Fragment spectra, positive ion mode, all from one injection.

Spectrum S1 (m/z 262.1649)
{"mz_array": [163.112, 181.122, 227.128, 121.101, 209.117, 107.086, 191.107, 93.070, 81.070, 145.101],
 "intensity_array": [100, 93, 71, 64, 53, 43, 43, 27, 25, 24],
 "annotation": ["C11H15O+ loss of CH9NO4", "C11H17O2+ loss of CH7NO3", "C12H19O4+ loss of H2O + NH3", "C9H13+ loss of C3H11NO5", "C12H17O3+ loss of 2 H2O + NH3", "C8H11+ loss of C4H13NO5", "C12H15O2+ loss of H9NO3", "C7H9+ loss of C5H15NO5", "C6H9+ loss of C6H15NO5", "C11H13+ loss of CH11NO5"]}
ID: The ion is C12H24NO5+. Confidence 1.00. Observed at 2.7 min.

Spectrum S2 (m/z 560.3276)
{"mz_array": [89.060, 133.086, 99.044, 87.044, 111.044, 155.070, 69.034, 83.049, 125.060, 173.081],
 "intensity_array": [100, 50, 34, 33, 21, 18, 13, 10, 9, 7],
 "annotation": ["C4H9O2+", "C6H13O3+", "C5H7O2+", "C4H7O2+", "C6H7O2+", "C8H11O3+", "C4H5O+", "C5H7O+", "C7H9O2+", "C8H13O4+"]}
ID: Ion C24H50NO13+, likely [M+NH4]+ of C24H46O13; structure open. Confidence 0.98. Observed at 2.6 min.

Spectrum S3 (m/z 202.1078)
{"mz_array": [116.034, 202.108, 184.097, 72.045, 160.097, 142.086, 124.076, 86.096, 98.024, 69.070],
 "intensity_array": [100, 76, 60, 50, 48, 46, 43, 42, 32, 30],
 "annotation": ["C4H6NO3+ loss of C5H10O", "precursor", "C9H14NO3+ loss of H2O", "C3H6NO+ loss of C6H10O3", "C7H14NO3+ loss of C2H2O", "C7H12NO2+ loss of C2H4O2", "C7H10NO+ loss of C2H6O3", "C5H12N+ loss of C4H4O4", "C4H4NO2+ loss of C5H12O2", "C5H9+ loss of C4H7NO4"]}
ID: The ion is C9H16NO4+. Confidence 1.00. Observed at 2.5 min.

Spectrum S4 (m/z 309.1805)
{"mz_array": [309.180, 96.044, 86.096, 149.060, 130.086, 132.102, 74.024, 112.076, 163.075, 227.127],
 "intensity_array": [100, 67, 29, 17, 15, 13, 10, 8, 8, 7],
 "annotation": ["precursor", "C5H6NO+", "C5H12N+", "C9H9O2+ loss of C7H16N2O2", "C6H12NO2+ loss of C10H13NO2", "C6H14NO2+ loss of C10H11NO2", "C2H4NO2+", "C6H10NO+ loss of C10H15NO3", "C10H11O2+ loss of C6H14N2O2", "C12H19O4+ loss of C4H6N2"]}
ID: Ion formula probably C16H25N2O4+. Likely class: Carboxylic acids and derivatives. Confidence 0.71. Observed at 2.6 min.

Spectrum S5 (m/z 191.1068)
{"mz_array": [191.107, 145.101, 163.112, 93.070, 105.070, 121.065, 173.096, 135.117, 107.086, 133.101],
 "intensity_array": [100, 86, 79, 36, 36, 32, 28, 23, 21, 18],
 "annotation": ["precursor", "C11H13+ loss of CH2O2", "C11H15O+ loss of CO", "C7H9+ loss of C5H6O2", "C8H9+ loss of C4H6O2", "C8H9O+ loss of C4H6O", "C12H13O+ loss of H2O", "C10H15+ loss of C2O2", "C8H11+ loss of C4H4O2", "C10H13+ loss of C2H2O2"]}
ID: The ion is C12H15O2+. Confidence 1.00. Observed at 2.6 min.

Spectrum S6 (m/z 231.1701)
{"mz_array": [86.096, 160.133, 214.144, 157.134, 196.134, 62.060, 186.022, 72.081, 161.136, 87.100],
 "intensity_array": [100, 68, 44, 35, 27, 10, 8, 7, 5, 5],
 "annotation": ["C5H12N+ loss of C6H11NO3", "C8H18NO2+ loss of C3H5NO", "C11H20NO3+ loss of NH3", "C8H17N2O+ loss of C3H6O2", "C11H18NO2+ loss of H2O + NH3", "C2H8NO+ loss of C9H15NO2", "", "C4H10N+ loss of C7H13NO3", "", ""]}
ID: Ion C11H23N2O3+, likely [M+H]+ of C11H22N2O3; structure open. Likely class: Carboxylic acids and derivatives. Confidence 0.98. Observed at 2.5 min.

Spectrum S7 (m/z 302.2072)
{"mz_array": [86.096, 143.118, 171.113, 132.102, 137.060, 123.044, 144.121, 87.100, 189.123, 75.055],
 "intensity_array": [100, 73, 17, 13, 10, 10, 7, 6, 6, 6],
 "annotation": ["C5H12N+", "C7H15N2O+ loss of C7H13NO3", "C8H15N2O2+ loss of C6H13NO2", "C6H14NO2+ loss of C8H14N2O2", "C8H9O2+ loss of C6H19N3O2", "C7H7O2+ loss of C7H21N3O2", "", "", "C8H17N2O3+ loss of C6H11NO", "C2H7N2O+"]}
ID: Ion C14H28N3O4+, likely [M+H]+ of C14H27N3O4; structure open. Confidence 0.97. Observed at 2.5 min.
Ranked candidates for C14H27N3O4 [M+H]+: Gly-Ile-Ile, CCC(C)C(NC(=O)C(NC(=O)CN)C(C)CC)C(=O)O: 0.17; Gly-Leu-Ile, CCC(C)C(NC(=O)C(CC(C)C)NC(=O)CN)C(=O)O: 0.05; Gly-Ile-Leu, CCC(C)C(NC(=O)CN)C(=O)NC(CC(C)C)C(=O)O: 0.04; none of these: 0.74

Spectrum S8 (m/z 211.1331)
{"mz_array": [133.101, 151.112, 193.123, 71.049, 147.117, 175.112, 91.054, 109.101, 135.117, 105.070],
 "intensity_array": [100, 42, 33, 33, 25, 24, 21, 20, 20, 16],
 "annotation": ["C10H13+ loss of C2H6O3", "C10H15O+ loss of C2H4O2", "C12H17O2+ loss of H2O", "C4H7O+ loss of C8H12O2", "C11H15+ loss of CH2O2 + H2O", "C12H15O+ loss of 2 H2O", "C7H7+ loss of C5H12O3", "C8H13+ loss of C4H6O3", "", "C8H9+ loss of C4H10O3"]}
ID: Formula C12H18O3, ion [M+H]+. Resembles Jasmonic acid (CCC=CCC1C(=O)CCC1CC(=O)O) but not peak for peak; possibly an isomer. Observed at 2.7 min.

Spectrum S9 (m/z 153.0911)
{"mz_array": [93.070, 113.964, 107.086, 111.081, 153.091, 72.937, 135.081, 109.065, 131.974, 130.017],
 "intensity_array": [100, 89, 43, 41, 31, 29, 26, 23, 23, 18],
 "annotation": ["C7H9+ loss of C2H4O2", "", "C8H11+ loss of CH2O2", "C7H11O+ loss of C2H2O", "precursor", "", "C9H11O+ loss of H2O", "C7H9O+ loss of C2H4O", "", ""]}
ID: The ion is C9H13O2+. Confidence 0.99. Observed at 2.6 min.

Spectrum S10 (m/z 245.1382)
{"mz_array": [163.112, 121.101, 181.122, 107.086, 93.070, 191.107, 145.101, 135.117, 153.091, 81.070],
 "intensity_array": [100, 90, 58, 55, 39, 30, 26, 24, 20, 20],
 "annotation": ["C11H15O+ loss of CH6O4", "C9H13+ loss of C3H8O5", "C11H17O2+ loss of CH2O2 + H2O", "C8H11+ loss of C4H10O5", "C7H9+ loss of C5H12O5", "C12H15O2+ loss of 3 H2O", "C11H13+ loss of CH8O5", "C10H15+ loss of C2H6O5", "C9H13O2+ loss of C3H8O3", "C6H9+ loss of C6H12O5"]}
ID: The ion is C12H21O5+. Confidence 1.00. Observed at 2.6 min.

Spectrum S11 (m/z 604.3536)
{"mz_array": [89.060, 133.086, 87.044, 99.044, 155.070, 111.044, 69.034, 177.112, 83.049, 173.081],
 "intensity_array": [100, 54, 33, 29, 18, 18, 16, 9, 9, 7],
 "annotation": ["C4H9O2+", "C6H13O3+", "C4H7O2+", "C5H7O2+", "C8H11O3+", "C6H7O2+", "C4H5O+", "C8H17O4+", "C5H7O+", "C8H13O4+"]}
ID: Ion C26H54NO14+, likely [M+NH4]+ of C26H50O14; structure open. Confidence 0.96. Observed at 2.7 min.

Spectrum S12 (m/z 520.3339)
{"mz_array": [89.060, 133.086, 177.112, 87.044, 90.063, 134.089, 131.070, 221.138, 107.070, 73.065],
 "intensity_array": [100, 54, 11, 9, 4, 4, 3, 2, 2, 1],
 "annotation": ["C4H9O2+", "C6H13O3+", "C8H17O4+", "C4H7O2+", "", "", "C6H11O3+", "C10H21O5+", "", "C4H9O+"]}
ID: Neutral formula C22H46O12 ([M+NH4]+); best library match undecaethylene glycol, SMILES OCCOCCOCCOCCOCCOCCOCCOCCOCCOCCOCCO. Observed at 2.7 min.

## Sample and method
Sample origin: Homo sapiens
Instrument: Q Exactive
This injection: material: stool; method: positive mode, Q Exactive; clinical group: schizophrenia
Title: Schizophrenia and aging study
Keywords: Metabolomics, Stool, LC/MS
